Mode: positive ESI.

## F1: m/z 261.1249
strong (>30%): 107.0481 [C7H7O+]
medium (5-30%): 123.0787 [C8H11O+] 261.1218 [precursor] 136.0711 91.0495 [C2H7N2O2+] 108.0572 101.0685 119.0468 [C8H7O+]
weak (<5%): 113.0744 103.0521 [C8H7+] 98.0545 155.0804 130.0599 120.0730
[M+H]+ of C14H16N2O3: cyclo(tyrosyl-prolyl), O=C1NC(Cc2ccc(O)cc2)C(=O)N2CCCC12, or an isomer much like it. Class: Carboxylic acids and derivatives. Estimated probability 0.96. RT = 325 s.
Chance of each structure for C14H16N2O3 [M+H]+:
cyclo(tyrosyl-prolyl), O=C1NC(Cc2ccc(O)cc2)C(=O)N2CCCC12 96%
not listed 4%

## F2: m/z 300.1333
strong (>30%): 282.1224 [C16H16N3O2+] 130.0649 [C9H8N+] 300.1341 [precursor] 283.1168
medium (5-30%): 132.0421 [C8H6NO+] 157.0762 [C10H9N2+] 284.1248 254.1277 [C15H16N3O+] 113.0717 [C5H9N2O+] 120.0759 [C3H10N3O2+] 128.0475 [C9H6N+] 118.0633 [C8H8N+] 103.0506 [C3H7N2O2+] 146.0614 104.0488 [C7H6N+] 131.0684 139.0849 [C7H11N2O+]
weak (<5%): 155.0779 158.0710 125.0682 106.0669 98.0533
Ion C16H18N3O3+, likely [M+H]+ of C16H17N3O3; structure open. Estimated probability 0.96. RT = 448 s.
Chance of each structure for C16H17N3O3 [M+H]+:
O=C1C2CC3(O)c4ccccc4NC3N2C(=O)C2CCCN12 48%
not listed 52%

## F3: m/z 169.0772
strong (>30%): 115.0536 [C9H7+]
medium (5-30%): 116.0564 169.0777 114.0435 141.0547
weak (<5%): 140.0466 89.0362 113.0393
Ion C11H9N2+, likely [M+H]+ of C11H8N2; structure open. Estimated probability 0.90. RT = 385 s.
Chance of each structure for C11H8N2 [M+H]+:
Norharman, c1ccc2c(c1)[nH]c1cnccc12 6%
Carboline, c1ccc2c(c1)[nH]c1ncccc12 5%
not listed 89%

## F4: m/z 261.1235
strong (>30%): 107.0490 [C7H7O+] 261.1233 [precursor]
medium (5-30%): 136.0758 [C8H10NO+] 98.0564 108.0530 91.0499 [C2H7N2O2+] 119.0474 [C8H7O+]
weak (<5%): 113.0704 [C5H9N2O+]
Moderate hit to cyclo(tyrosyl-prolyl), c1cc(O)ccc1CC1N=C(O)C2CCCN2C1=O; C14H16N2O3 as [M+H]+. The formula is firmer than the structure. RT = 341 s

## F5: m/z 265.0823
strong (>30%): 265.0816 [precursor] 106.0280 [C6H4NO+] 107.0366
medium (5-30%): 104.0462 108.0448 [C6H6NO+] 136.0394 [C7H6NO2+] 132.0445 [C8H6NO+] 109.0472 160.0376 [C9H6NO2+] 144.0439 [C9H6NO+] 105.0394 103.0391 [C4H7O3+] 133.0508 134.0527 219.0743 [C11H11N2O3+] 116.0495 [C8H6N+]
weak (<5%): 148.0602 135.0350 149.0467 131.0426 118.0268 [C7H4NO+] 233.0509
Tentative composition C12H13N2O5+. Estimated probability 0.60. RT = 427 s

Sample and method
Organism: Bacteria (unidentified marine isolate)
Acquired on: micrOTOF-Q II
This injection: medium: A1 liquid medium; method: C18 reverse phase, ESI positive, micrOTOF-Q II; material: bacterial culture extract; insecticidal activity class: C; extract: ethyl acetate
Title: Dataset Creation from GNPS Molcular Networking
Keywords: Marine, Bacteria
